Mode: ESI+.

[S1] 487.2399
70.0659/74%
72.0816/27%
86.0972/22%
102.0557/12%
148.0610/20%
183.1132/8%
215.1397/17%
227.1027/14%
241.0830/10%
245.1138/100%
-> Likely formula C21H34N4O9 ([M+H]+, ion C21H35N4O9+). Likely class: Polypeptides. Confidence 0.95. RT = 379 s.
Annotated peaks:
  245.1138 C10H17N2O5+
  241.0830 C10H13N2O5+
  227.1027 C10H15N2O4+
  215.1397 C10H19N2O3+
  183.1132 C9H15N2O2+
  148.0610 C5H10NO4+
  102.0557 C4H8NO2+
  86.0972 C5H12N+
  72.0816 C4H10N+
  70.0659 C4H8N+
Possible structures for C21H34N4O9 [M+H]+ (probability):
  CC(C)CC(N)C(=O)NC(CCC(=O)O)C(=O)N1CCCC1C(=O)NC(CCC(=O)O)C(=O)O (in silico) 0.07
  CCC(C)C(N)C(=O)NC(CCC(=O)O)C(=O)N1CCCC1C(=O)NC(CCC(=O)O)C(=O)O (in silico) 0.05
  not listed 0.88

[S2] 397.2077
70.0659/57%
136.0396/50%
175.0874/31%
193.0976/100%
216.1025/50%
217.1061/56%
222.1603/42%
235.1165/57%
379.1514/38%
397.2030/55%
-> The ion is C18H29N4O6+. Another ion of the same compound would help confirm this. Confidence 0.93. RT = 379 s.
Annotated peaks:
  222.1603 C12H20N3O+ loss of C6H9NO5
  216.1025 C13H14NO2+ loss of C5H15N3O4
  193.0976 C10H13N2O2+
  175.0874 C10H11N2O+
  136.0396 C7H6NO2+
  70.0659 C4H8N+

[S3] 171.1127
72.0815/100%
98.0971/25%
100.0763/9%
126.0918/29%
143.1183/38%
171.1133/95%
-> The ion is C8H15N2O2+. Likely class: Carboxylic acids and derivatives. Confidence 1.00. RT = 380 s.
Annotated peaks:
  171.1133 C8H15N2O2+ (precursor)
  143.1183 C7H15N2O+ loss of CO
  126.0918 C7H12NO+ loss of CH3NO
  100.0763 C5H10NO+ loss of C3H5NO
  98.0971 C6H12N+ loss of C2H3NO2
  72.0815 C4H10N+ loss of C4H5NO2

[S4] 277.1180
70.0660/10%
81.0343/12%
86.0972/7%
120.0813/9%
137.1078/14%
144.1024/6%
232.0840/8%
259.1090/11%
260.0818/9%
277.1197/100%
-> The ion is C14H17N2O4+. Another ion of the same compound would help confirm this. Confidence 0.93. RT = 380 s.
Annotated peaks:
  277.1197 C14H17N2O4+ (precursor)
  259.1090 C14H15N2O3+ loss of H2O
  137.1078 C8H13N2+ loss of C6H4O4
  120.0813 C8H10N+ loss of C6H7NO4
  86.0972 C5H12N+ loss of C9H5NO4
  81.0343 C5H5O+ loss of C9H12N2O3
  70.0660 C4H8N+

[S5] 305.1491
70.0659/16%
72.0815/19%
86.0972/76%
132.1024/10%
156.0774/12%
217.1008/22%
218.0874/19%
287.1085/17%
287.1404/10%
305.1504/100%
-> Ion formula probably C16H21N2O4+. Another ion of the same compound would help confirm this. Confidence 0.61. RT = 380 s.
Annotated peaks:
  305.1504 C16H21N2O4+ (precursor)
  287.1404 C16H19N2O3+ loss of H2O
  132.1024 C6H14NO2+ loss of C10H7NO2
  86.0972 C5H12N+
  72.0815 C4H10N+
  70.0659 C4H8N+

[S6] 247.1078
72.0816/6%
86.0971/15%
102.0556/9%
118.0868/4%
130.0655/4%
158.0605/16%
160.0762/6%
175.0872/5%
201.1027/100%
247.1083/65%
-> Likely formula C13H14N2O3 ([M+H]+, ion C13H15N2O3+). Likely class: Carboxylic acids and derivatives. Confidence 0.84. RT = 381 s.
Annotated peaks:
  247.1083 C13H15N2O3+ (precursor)
  201.1027 C12H13N2O+ loss of CH2O2
  175.0872 C10H11N2O+ loss of C3H4O2
  160.0762 C10H10NO+ loss of C3H5NO2
  158.0605 C10H8NO+ loss of C3H7NO2
  130.0655 C9H8N+ loss of C4H7NO3
  102.0556 C4H8NO2+ loss of C9H7NO
  72.0816 C4H10N+ loss of C9H5NO3

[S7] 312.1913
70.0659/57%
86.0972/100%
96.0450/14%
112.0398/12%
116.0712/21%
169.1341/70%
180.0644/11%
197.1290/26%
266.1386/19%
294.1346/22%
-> Likely formula C15H25N3O4 ([M+H]+, ion C15H26N3O4+). Confidence 0.95. RT = 381 s.
Annotated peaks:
  197.1290 C10H17N2O2+ loss of C5H9NO2
  169.1341 C9H17N2O+ loss of C6H9NO3
  116.0712 C5H10NO2+ loss of C10H16N2O2
  112.0398 C5H6NO2+
  96.0450 C5H6NO+
  86.0972 C5H12N+
  70.0659 C4H8N+
Possible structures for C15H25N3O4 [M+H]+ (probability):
  Val-pro-pro, CC(C)C(N)C(=O)N1CCCC1C(=O)N1CCCC1C(=O)O 0.07
  Pro-Val-Pro, CC(C)C(NC(=O)C1CCCN1)C(=O)N1CCCC1C(=O)O 0.05
  not listed 0.88

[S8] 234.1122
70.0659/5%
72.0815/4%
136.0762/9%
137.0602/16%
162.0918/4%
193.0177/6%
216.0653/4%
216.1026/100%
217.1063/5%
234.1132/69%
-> The ion is C13H16NO3+. Confidence 0.99. RT = 381 s.
Annotated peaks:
  234.1132 C13H16NO3+ (precursor)
  216.1026 C13H14NO2+ loss of H2O
  162.0918 C10H12NO+ loss of C3H4O2
  137.0602 C8H9O2+ loss of C5H7NO
  136.0762 C8H10NO+ loss of C5H6O2
  72.0815 C4H10N+ loss of C9H6O3
  70.0659 C4H8N+ loss of C9H8O3

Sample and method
Source given for the study: cereal vinegar sediment (food)
Mass spectrometer: Q Exactive HF-X
Study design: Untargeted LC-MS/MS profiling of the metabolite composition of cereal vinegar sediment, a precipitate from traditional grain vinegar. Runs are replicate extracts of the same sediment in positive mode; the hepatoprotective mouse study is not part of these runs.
Extract: 80% methanol
Method: positive mode, HSS T3, Q Exactive HF-X
Material: cereal vinegar sediment
Project: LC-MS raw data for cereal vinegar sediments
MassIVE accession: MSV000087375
